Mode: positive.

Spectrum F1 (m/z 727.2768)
strong (>30%): 727.2776 [C32H48NaO17+ precursor] 565.2249 [C26H38NaO12+] 371.1668 [C16H28NaO8+]
medium (5-30%): 547.2142 [C26H36NaO11+] 403.1695
weak (<5%): 537.2274 420.1178 379.0998 [C16H20NaO9+] 133.8920
Assignment: Likely formula C32H48O17 ([M+Na]+, ion C32H48NaO17+). Eluted at 4.7 min.

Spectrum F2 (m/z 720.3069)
strong (>30%): 195.0649 [C10H11O4+] 177.0544 [C10H9O3+]
medium (5-30%): 343.1535 [C20H23O5+] 325.1428 [C20H21O4+] 167.1064 [C10H15O2+] 167.0701 [C9H11O3+] 159.0439 [C10H7O2+] 149.0960 [C10H13O+] 149.0595 [C9H9O2+] 121.1012 [C9H13+] 93.0702 [C7H9+]
weak (<5%): 297.1479 [C19H21O3+] 279.1378 175.0387
Assignment: Likely formula C32H46O17 ([M+NH4]+, ion C32H50NO17+). Eluted at 4.7 min.

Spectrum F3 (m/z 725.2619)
strong (>30%): 725.2614 [C32H46NaO17+ precursor] 545.1987 [C26H34NaO11+]
medium (5-30%): 563.2091 [C26H36NaO12+] 369.1514 [C16H26NaO8+] 203.0525 [C6H12NaO6+]
weak (<5%): 707.2516 [C32H44NaO16+ (H2O lost)] 527.1890 [C26H32NaO10+] 519.2193 [C25H36NaO10+] 501.2092 [C25H34NaO9+] 379.0995 217.0473
Assignment: Likely formula C32H46O17 ([M+Na]+, ion C32H46NaO17+). Eluted at 4.7 min.

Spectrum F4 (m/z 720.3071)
strong (>30%): 195.0649 [C10H11O4+] 177.0544 [C10H9O3+] 159.0440 [C10H7O2+]
medium (5-30%): 343.1533 [C20H23O5+] 325.1441 [C20H21O4+] 167.1065 [C10H15O2+] 167.0703 [C9H11O3+] 149.0958 [C10H13O+] 149.0596 [C9H9O2+] 121.1013 [C9H13+] 93.0707 [C7H9+]
weak (<5%): 339.1077 297.1488 175.0389
Assignment: Likely formula C32H46O17 ([M+NH4]+, ion C32H50NO17+). Eluted at 4.7 min.

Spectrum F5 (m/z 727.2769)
strong (>30%): 727.2769 [C32H48NaO17+ precursor] 371.1670 [C16H28NaO8+]
medium (5-30%): 565.2245 [C26H38NaO12+] 547.2149 [C26H36NaO11+] 379.0993 [C16H20NaO9+] 217.0469 [C10H10NaO4+]
Assignment: Likely formula C32H48O17 ([M+Na]+, ion C32H48NaO17+). Eluted at 4.7 min.

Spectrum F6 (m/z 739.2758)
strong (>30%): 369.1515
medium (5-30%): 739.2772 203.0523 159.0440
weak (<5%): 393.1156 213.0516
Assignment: No annotation. Eluted at 4.7 min.

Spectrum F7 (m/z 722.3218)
strong (>30%): 179.0700 [C10H11O3+] 161.0596 [C10H9O2+] 159.0439 [C10H7O2+]
medium (5-30%): 167.1065 [C10H15O2+] 121.1012 [C9H13+]
weak (<5%): 177.0542 [C10H9O3+] 151.0752 [C9H11O2+]
Assignment: Likely formula C32H48O17 ([M+NH4]+, ion C32H52NO17+). Likely class: Prenol lipids. Eluted at 4.7 min.

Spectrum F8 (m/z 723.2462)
strong (>30%): 367.1357 [C16H24NaO8+]
medium (5-30%): 723.2458 [C32H44NaO17+ precursor] 561.1936 [C26H34NaO12+] 543.1830 [C26H32NaO11+] 379.0993 [C16H20NaO9+] 217.0469 [C10H10NaO4+] 201.0366 [C6H10NaO6+] 179.0700 [C10H11O3+] 162.0629 161.0595 [C10H9O2+]
weak (<5%): 180.0735 159.0439
Assignment: Likely formula C32H44O17 ([M+Na]+, ion C32H44NaO17+). Likely class: Prenol lipids. Eluted at 4.7 min.

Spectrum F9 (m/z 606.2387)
strong (>30%): 277.1067 [C15H17O5+] 177.0544 [C10H9O3+]
medium (5-30%): 195.0648 [C10H11O4+] 167.0704 [C9H11O3+] 149.0595 [C9H9O2+] 83.0496 [C5H7O+] 73.0287 [C3H5O2+]
weak (<5%): 159.0439 85.0288 [C4H5O2+]
Assignment: Likely formula C26H36O15 ([M+NH4]+, ion C26H40NO15+). Eluted at 4.7 min.

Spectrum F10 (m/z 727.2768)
strong (>30%): 381.1148 [C16H22NaO9+] 369.1513 [C16H26NaO8+]
medium (5-30%): 727.2765 [C32H48NaO17+ precursor] 363.1042 [C16H20NaO8+] 203.0522 [C6H12NaO6+] 201.0519 [C10H10NaO3+]
weak (<5%): 219.0627
Assignment: Likely formula C32H48O17 ([M+Na]+, ion C32H48NaO17+). Eluted at 4.7 min.

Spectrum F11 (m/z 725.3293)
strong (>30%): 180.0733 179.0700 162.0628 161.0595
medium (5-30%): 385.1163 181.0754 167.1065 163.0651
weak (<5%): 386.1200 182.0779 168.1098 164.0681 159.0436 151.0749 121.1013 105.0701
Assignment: No annotation. Eluted at 4.8 min.

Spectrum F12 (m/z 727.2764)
strong (>30%): 381.1149 [C16H22NaO9+] 369.1514 [C16H26NaO8+]
medium (5-30%): 727.2763 [C32H48NaO17+ precursor] 363.1040 [C16H20NaO8+] 203.0522 [C6H12NaO6+] 201.0520 [C10H10NaO3+]
weak (<5%): 219.0625
Assignment: Likely formula C32H48O17 ([M+Na]+, ion C32H48NaO17+). Eluted at 4.8 min.

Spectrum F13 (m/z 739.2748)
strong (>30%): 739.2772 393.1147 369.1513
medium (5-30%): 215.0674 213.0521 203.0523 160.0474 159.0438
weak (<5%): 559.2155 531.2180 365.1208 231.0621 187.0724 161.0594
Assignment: Unknown. Eluted at 4.8 min.

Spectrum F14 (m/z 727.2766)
strong (>30%): 381.1152 [C16H22NaO9+] 369.1515 [C16H26NaO8+]
medium (5-30%): 727.2735 [C32H48NaO17+ precursor] 363.1055 [C16H20NaO8+] 203.0520 [C6H12NaO6+] 201.0518 [C10H10NaO3+]
weak (<5%): 219.0614
Assignment: Likely formula C32H48O17 ([M+Na]+, ion C32H48NaO17+). Likely class: Prenol lipids. Eluted at 4.8 min.

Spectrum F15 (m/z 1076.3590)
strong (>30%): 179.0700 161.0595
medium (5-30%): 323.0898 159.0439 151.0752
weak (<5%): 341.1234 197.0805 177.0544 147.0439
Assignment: Not annotated. Eluted at 4.8 min.

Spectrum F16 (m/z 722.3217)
strong (>30%): 179.0701 [C10H11O3+] 161.0595 [C10H9O2+]
medium (5-30%): 167.1064 [C10H15O2+] 160.0472 159.0438 [C10H7O2+] 151.0753 [C9H11O2+]
weak (<5%): 139.1118
Assignment: Likely formula C32H48O17 ([M+NH4]+, ion C32H52NO17+). Likely class: Prenol lipids. Eluted at 4.8 min.

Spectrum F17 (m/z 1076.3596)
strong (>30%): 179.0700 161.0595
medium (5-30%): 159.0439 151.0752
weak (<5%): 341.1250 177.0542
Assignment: Unknown. Eluted at 4.8 min.

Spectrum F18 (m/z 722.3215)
strong (>30%): 345.1692 [C20H25O5+] 177.0544 [C10H9O3+]
medium (5-30%): 363.1797 [C20H27O6+] 327.1585 [C20H23O4+] 195.0650 [C10H11O4+] 187.1326 [C10H19O3+] 169.1221 [C10H17O2+] 167.0702 [C9H11O3+] 160.0472 159.0439 [C10H7O2+] 149.0595 [C9H9O2+] 123.1169 [C9H15+]
weak (<5%): 317.1735 299.1633 [C19H23O3+] 175.0391 [C10H7O3+] 151.1116 [C10H15O+] 81.0702
Assignment: Likely formula C32H48O17 ([M+NH4]+, ion C32H52NO17+). Likely class: Prenol lipids. Eluted at 4.8 min.

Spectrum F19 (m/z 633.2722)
strong (>30%): 633.2717 [C27H46NaO15+ precursor] 495.1314 [C17H28NaO15+]
medium (5-30%): 497.1471 [C17H30NaO15+]
weak (<5%): 275.0730
Assignment: Likely formula C27H46O15 ([M+Na]+, ion C27H46NaO15+). Eluted at 4.8 min.

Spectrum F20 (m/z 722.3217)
strong (>30%): 345.1688 [C20H25O5+] 177.0544 [C10H9O3+] 161.0600 [C10H9O2+] 159.0437 [C10H7O2+]
medium (5-30%): 363.1805 [C20H27O6+] 327.1594 [C20H23O4+] 195.0649 [C10H11O4+] 187.1327 [C10H19O3+] 179.0703 [C10H11O3+] 169.1219 [C10H17O2+] 167.0701 [C9H11O3+] 160.0476 149.0599 [C9H9O2+] 123.1169 [C9H15+]
weak (<5%): 339.1074 299.1617 252.1227 81.0704
Assignment: Likely formula C32H48O17 ([M+NH4]+, ion C32H52NO17+). Likely class: Prenol lipids. Eluted at 4.8 min.

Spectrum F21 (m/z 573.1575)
strong (>30%): 573.1571 [C26H30NaO13+ precursor] 411.1045 [C20H20NaO8+] 199.0363 [C10H8NaO3+]
medium (5-30%): 379.0995 [C16H20NaO9+] 281.0990 [C12H18NaO6+] 235.0573 [C10H12NaO5+] 217.0468 [C10H10NaO4+] 177.0543 [C10H9O3+]
weak (<5%): 545.1597 393.0948 [C20H18NaO7+] 383.1092 [C19H20NaO7+] 365.1006 274.0699 258.1118 185.0417 [C6H10NaO5+] 171.0414 [C9H8NaO2+] 120.9897 [C4H2NaO3+]
Assignment: Likely formula C26H30O13 ([M+Na]+, ion C26H30NaO13+). Eluted at 4.9 min.

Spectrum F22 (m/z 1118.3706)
strong (>30%): 353.1012 [C20H17O6+] 177.0544 [C10H9O3+] 159.0439 [C10H7O2+]
medium (5-30%): 195.0653 [C10H11O4+]
weak (<5%): 149.0599
Assignment: Likely formula C26H30O13 ([2M+NH4]+, ion C52H64NO26+). Likely class: Lignan glycosides. Another ion of the same compound would help confirm this. Eluted at 4.9 min.

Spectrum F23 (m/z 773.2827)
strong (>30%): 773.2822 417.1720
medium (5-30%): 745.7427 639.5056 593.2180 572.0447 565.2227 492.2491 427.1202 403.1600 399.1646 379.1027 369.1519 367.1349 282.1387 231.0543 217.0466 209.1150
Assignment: Unassigned. Eluted at 4.9 min.

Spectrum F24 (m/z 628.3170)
strong (>30%): 163.0599 [C6H11O5+] 145.0493 [C6H9O4+] 137.1323 [C10H17+] 133.0494 [C5H9O4+] 127.0390 [C6H7O3+] 115.0391 [C5H7O3+] 97.0288 [C5H5O2+] 85.0289 [C4H5O2+] 81.0704 [C6H9+]
medium (5-30%): 325.1118 [C12H21O10+] 295.1013 [C11H19O9+] 259.0814 [C11H15O7+] 241.0702 [C11H13O6+] 223.0595 [C11H11O5+] 177.0549 [C10H9O3+] 95.0858 [C7H11+] 73.0289 [C3H5O2+] 69.0341 [C4H5O+]
Assignment: Likely formula C27H46O15 ([M+NH4]+, ion C27H50NO15+). Eluted at 4.9 min.

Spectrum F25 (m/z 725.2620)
strong (>30%): 369.1514 [C16H26NaO8+]
medium (5-30%): 725.2604 [C32H46NaO17+ precursor] 563.2111 545.1989 [C26H34NaO11+] 379.0995 [C16H20NaO9+] 217.0469 [C10H10NaO4+]
Assignment: Likely formula C32H46O17 ([M+Na]+, ion C32H46NaO17+). Eluted at 4.9 min.

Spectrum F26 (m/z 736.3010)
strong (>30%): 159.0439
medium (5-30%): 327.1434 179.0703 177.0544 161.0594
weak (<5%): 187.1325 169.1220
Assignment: No annotation. Eluted at 4.9 min.

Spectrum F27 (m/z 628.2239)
strong (>30%): 299.0910 [C17H15O5+] 177.0544 [C10H9O3+]
medium (5-30%): 195.0650 [C10H11O4+] 167.0701 [C9H11O3+] 149.0595 [C9H9O2+] 145.0494 [C6H9O4+] 133.0495 [C5H9O4+] 115.0391 [C5H7O3+] 105.0337 [C7H5O+]
weak (<5%): 159.0437 [C10H7O2+] 127.0390 97.0288 [C5H5O2+]
Assignment: Likely formula C28H34O15 ([M+NH4]+, ion C28H38NO15+). Eluted at 4.9 min.

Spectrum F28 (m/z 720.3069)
strong (>30%): 159.0438 [C10H7O2+]
medium (5-30%): 179.0699 [C10H11O3+] 177.0543 [C10H9O3+] 161.0594 [C10H9O2+]
Assignment: Likely formula C32H46O17 ([M+NH4]+, ion C32H50NO17+). Likely class: Prenol lipids. Eluted at 4.9 min.

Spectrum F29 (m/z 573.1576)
strong (>30%): 573.1572 [C26H30NaO13+ precursor] 379.1002 [C16H20NaO9+] 217.0472 [C10H10NaO4+] 199.0364 [C10H8NaO3+]
medium (5-30%): 537.1851 411.1052 [C20H20NaO8+] 393.0958 [C20H18NaO7+] 373.1407 [C22H22NaO4+] 329.1487 281.0986 [C12H18NaO6+] 274.0692 [C11H14O8+•] 258.1116 185.0411 [C6H10NaO5+] 177.0543 [C10H9O3+] 159.0446 [C10H7O2+] 120.9898 [C4H2NaO3+]
weak (<5%): 376.1001 105.0644
Assignment: Likely formula C26H30O13 ([M+Na]+, ion C26H30NaO13+). Eluted at 4.9 min.

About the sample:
Source: Rotheca myricoides
Acquired on: Orbitrap Fusion
Material: flower
Setting: botanical garden, adult live plants
Project: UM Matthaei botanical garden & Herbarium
Tags: Plant peptides
Accession: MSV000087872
